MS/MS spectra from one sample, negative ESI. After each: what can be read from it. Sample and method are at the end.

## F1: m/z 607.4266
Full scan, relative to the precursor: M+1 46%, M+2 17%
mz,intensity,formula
59.0140,100,C2H3O2-
547.4051,56,C30H59O6S- (loss of C2H4O2)
303.1822,20,C15H27O6-
321.1934,5,C15H29O7-
Formula only (level 4): ion C32H63O8S-; adduct uncertain. It comes off at 15.8 min. Energy setting: 40.

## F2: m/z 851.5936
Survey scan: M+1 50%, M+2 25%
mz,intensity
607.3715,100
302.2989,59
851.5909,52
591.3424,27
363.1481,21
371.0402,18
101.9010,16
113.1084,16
Not annotated. It comes off at 15.4 min. Energy setting: 40.

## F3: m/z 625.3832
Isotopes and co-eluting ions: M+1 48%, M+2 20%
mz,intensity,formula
381.1600,100,C16H29O8S-
363.1497,31,C16H27O7S-
625.3830,22,C31H61O8S2- (precursor)
365.1292,8,C15H25O8S-
210.9565,6,C4H3O8S-
Formula only (level 4): ion C31H61O8S2-; adduct uncertain. It comes off at 15.8 min. Energy setting: 40.

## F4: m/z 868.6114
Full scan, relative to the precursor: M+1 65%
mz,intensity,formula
302.2954,100,
281.2508,56,
794.5725,42,C45H81NO8P- (loss of C3H6O2)
305.2504,34,C20H33O2-
78.9589,31,O3P-
597.2417,25,
181.9383,22,
629.5898,21,C42H77O3-
551.6165,21,C38H79O-
373.9259,21,
118.0102,19,
Lipid: PC 18:1_20:3 (C46H84NO8P, [M+CH3COO]-). It comes off at 15.8 min. Energy setting: 40.

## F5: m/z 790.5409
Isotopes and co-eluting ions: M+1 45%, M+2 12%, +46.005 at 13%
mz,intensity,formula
327.2334,100,C22H31O2-
283.2699,90,
78.9593,41,O3P-
302.2988,33,
790.5336,24,C45H77NO8P- (precursor)
480.3070,23,
785.8886,14,
430.0650,13,
522.2750,13,C28H43O7P-•
Likely formula C45H78NO8P ([M-H]-, ion C45H77NO8P-). It comes off at 15.6 min. Energy setting: 40.

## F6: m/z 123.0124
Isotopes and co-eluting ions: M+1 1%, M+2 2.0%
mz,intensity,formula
108.9965,100,C2H5O3S- (loss of CH2)
60.9754,33,CHOS- (loss of C2H6O2)
90.9860,26,C2H3O2S- (loss of CH4O)
76.9704,21,CHO2S- (loss of C2H6O)
94.9809,10,CH3O3S- (loss of C2H4)
123.0114,7,C3H7O3S- (precursor)
Ion formula probably C3H7O3S-. It comes off at 15.7 min. Energy setting: 40.

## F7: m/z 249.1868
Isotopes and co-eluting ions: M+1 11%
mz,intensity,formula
249.1862,100,C16H25O2- (precursor)
235.1710,46,C15H23O2- (loss of CH2)
160.0895,30,C11H12O-•
219.1744,27,
236.0488,15,
Likely formula C16H26O2 ([M-H]-, ion C16H25O2-). It comes off at 15.5 min. Energy setting: 40.
Candidates for C16H26O2 [M-H]-, with the chance of each: 2,6-ditert-butyl-4-(methoxymethyl)phenol, COCc1cc(C(C)(C)C)c(O)c(C(C)(C)C)c1 28% | 4-(methoxymethyl)-2,6-bis(2-methylpropyl)phenol, COCc1cc(CC(C)C)c(O)c(CC(C)C)c1 6% | Cc1cc(C(C)(C)CC(C)(C)C)cc(CO)c1O 6% | 2,6-di(butan-2-yl)-4-(methoxymethyl)phenol, CCC(C)c1cc(COC)cc(C(C)CC)c1O 4% | not listed 56%

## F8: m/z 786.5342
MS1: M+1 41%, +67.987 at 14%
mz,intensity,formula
281.2508,100,
78.9594,77,O3P-
417.2411,58,C21H38O6P-
152.9967,54,C3H6O5P-
699.5002,52,C39H72O8P- (loss of C3H5NO2)
296.7528,33,
255.9228,28,
247.8853,26,
66.9502,24,
145.0742,23,
PS 18:1_18:1, C42H78NO10P, [M-H]-; phosphatidylserine by its class-specific fragments. It comes off at 15.7 min. Energy setting: 40.

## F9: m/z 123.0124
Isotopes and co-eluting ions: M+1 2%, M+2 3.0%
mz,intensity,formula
108.9966,100,C2H5O3S- (loss of CH2)
60.9753,32,CHOS- (loss of C2H6O2)
90.9860,30,C2H3O2S- (loss of CH4O)
76.9704,17,CHO2S- (loss of C2H6O)
94.9813,13,CH3O3S- (loss of C2H4)
123.0123,10,C3H7O3S- (precursor)
Ion formula probably C3H7O3S-. It comes off at 15.9 min. Energy setting: 40.

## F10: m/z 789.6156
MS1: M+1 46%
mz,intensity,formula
78.9593,100,O3P-
715.5784,63,C40H80N2O6P- (loss of C3H6O2)
168.0436,28,C4H11NO4P-
302.2829,8,
59.0141,5,C2H3O2-
Lipid SM 36:1;O2 (C41H83N2O6P, [M+CH3COO]-); chains and positions are not fixed. It comes off at 15.7 min. Energy setting: 40.

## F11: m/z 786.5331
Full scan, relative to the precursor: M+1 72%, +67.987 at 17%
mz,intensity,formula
281.2506,100,
78.9593,90,O3P-
302.2932,66,
699.4954,64,
417.2437,51,
152.9962,46,C3H6O5P-
572.3081,18,
770.4583,17,
304.7900,16,
94.0112,16,
283.2074,15,C20H27O-
644.8065,15,
Fragments are those of a phosphatidylserine. Mass fits PS 18:1_18:1, C42H78NO10P, as [M-H]-. Double-bond positions are not determined. It comes off at 15.5 min. Energy setting: 40.

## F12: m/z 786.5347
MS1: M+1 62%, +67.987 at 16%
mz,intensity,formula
281.2492,100,C18H33O2-
302.2961,92,
78.9592,78,O3P-
699.4932,64,
152.9964,60,C3H6O5P-
417.2404,43,
327.2337,23,C22H31O2-
447.7792,19,
308.7163,19,
101.1359,17,
Likely formula C42H78NO10P ([M-H]-, ion C42H77NO10P-). It comes off at 15.6 min. Energy setting: 40.

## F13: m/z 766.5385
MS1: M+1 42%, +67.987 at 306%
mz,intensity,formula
331.2648,100,C22H35O2-
302.2862,94,C21H36N-
255.2328,69,C16H31O2-
766.5339,46,C43H77NO8P- (precursor)
78.9593,40,O3P-
214.7623,24,
97.9774,22,
Likely formula C43H78NO8P ([M-H]-, ion C43H77NO8P-). Class: Glycerophospholipids. It comes off at 15.4 min. Energy setting: 40.

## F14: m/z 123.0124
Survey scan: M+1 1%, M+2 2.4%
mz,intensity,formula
108.9966,100,C2H5O3S- (loss of CH2)
90.9861,30,C2H3O2S- (loss of CH4O)
60.9753,29,CHOS- (loss of C2H6O2)
76.9705,15,CHO2S- (loss of C2H6O)
94.9811,13,CH3O3S- (loss of C2H4)
123.0124,9,C3H7O3S- (precursor)
Ion formula probably C3H7O3S-. It comes off at 15.5 min. Energy setting: 40.

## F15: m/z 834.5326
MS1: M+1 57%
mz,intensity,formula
283.2650,100,C18H35O2-
78.9592,87,O3P-
419.2602,63,C28H35O3-
152.9967,52,C3H6O5P-
302.3063,37,C18H40NO2-
747.4946,35,
437.2676,30,C21H42O7P-
59.0140,17,C2H3O2-
630.5061,16,C39H69NO3P-
774.5851,16,
181.0398,14,
Likely formula C46H78NO10P ([M-H]-, ion C46H77NO10P-). It comes off at 15.7 min. Energy setting: 40.

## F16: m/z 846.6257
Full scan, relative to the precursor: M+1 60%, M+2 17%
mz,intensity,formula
281.2494,100,C18H33O2-
302.2905,90,
772.5859,44,C43H83NO8P- (loss of C3H6O2)
593.9673,30,
283.2639,30,
238.2010,27,
311.1546,27,C19H21NO3-•
129.9099,26,
Level 3: PC 18:0_18:1 | C44H86NO8P | [M+CH3COO]-. It comes off at 15.5 min. Energy setting: 40.

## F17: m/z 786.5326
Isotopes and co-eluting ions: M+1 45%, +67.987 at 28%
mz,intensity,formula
281.2490,100,C18H33O2-
699.4897,53,
152.9960,47,C3H6O5P-
417.2418,44,C21H38O6P-
78.9593,41,O3P-
302.2887,40,
247.2166,24,
Likely formula C42H78NO10P ([M-H]-, ion C42H77NO10P-). It comes off at 15.7 min. Energy setting: 40.

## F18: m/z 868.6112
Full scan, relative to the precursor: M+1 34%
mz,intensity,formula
305.2480,100,
794.5685,64,
78.9591,62,O3P-
694.3290,59,
281.2487,59,C18H33O2-
523.6640,55,
378.7173,54,
454.9427,53,
742.3413,53,
392.2432,52,
295.0812,49,C7H20O10P-
72.9667,46,
PC 18:1_20:3, C46H84NO8P, [M+CH3COO]-; phosphatidylcholine by its class-specific fragments. It comes off at 15.7 min. Energy setting: 40.

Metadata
Source: Mus musculus
Acquired on: Thermo Q Exactive HF hybrid Orbitrap
Material: anterior cingulate cortex
Genotype: wild type
Strain: C57 (wild-type control for Shank3b)
This injection: chromatography: Reversed phase; Thermo Hypersil GOLD aQ (100 x 2.1mm,1.9um); treatment: WT; sample source: Anterior Cingulate Cortex
Study: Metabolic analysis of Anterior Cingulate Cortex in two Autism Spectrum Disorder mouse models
